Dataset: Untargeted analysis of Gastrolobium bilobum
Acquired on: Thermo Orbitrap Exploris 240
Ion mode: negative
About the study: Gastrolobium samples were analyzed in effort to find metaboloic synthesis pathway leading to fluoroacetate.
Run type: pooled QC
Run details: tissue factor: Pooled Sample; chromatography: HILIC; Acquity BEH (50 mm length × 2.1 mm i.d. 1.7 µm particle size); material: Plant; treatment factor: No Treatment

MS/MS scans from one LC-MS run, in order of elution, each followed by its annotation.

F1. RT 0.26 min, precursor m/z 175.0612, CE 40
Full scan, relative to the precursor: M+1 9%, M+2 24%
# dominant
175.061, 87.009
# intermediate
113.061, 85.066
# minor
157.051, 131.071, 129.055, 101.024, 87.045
Ion C7H11O5-, likely [M-H]- of C7H12O5; structure open. Confidence 0.99.
Chance of each structure for C7H12O5 [M-H]-: 3-ethyl-2-hydroxy-2-methylbutanedioic acid, CCC(C(=O)O)C(C)(O)C(=O)O: 24%; 4,5-dihydroxy-2-oxoheptanoic acid, CCC(O)C(O)CC(=O)C(=O)O: 10%; 2-hydroxy-2,3,3-trimethylbutanedioic acid, CC(C)(C(=O)O)C(C)(O)C(=O)O: 7%; 2-Isopropylmalic acid, CC(C)C(O)(CC(=O)O)C(=O)O: 4%; other: 55%
Peaks: m/z 85.066 C5H9O-; m/z 87.009 C3H3O3-; m/z 87.045 C4H7O2-; m/z 101.024 C4H5O3-; m/z 113.061 C6H9O2-; m/z 175.061 C7H11O5- (precursor)

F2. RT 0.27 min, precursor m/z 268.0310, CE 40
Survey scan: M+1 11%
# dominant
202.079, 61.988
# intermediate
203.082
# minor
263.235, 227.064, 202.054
Unknown.

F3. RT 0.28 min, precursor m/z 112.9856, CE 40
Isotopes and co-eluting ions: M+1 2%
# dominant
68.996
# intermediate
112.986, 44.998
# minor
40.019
Composition C2F3O2-; not identified further. Class: Carboxylic acids and derivatives. May be an in-source fragment. Confidence 1.00.
Peaks: m/z 68.996 CF3-; m/z 112.986 C2F3O2- (precursor)
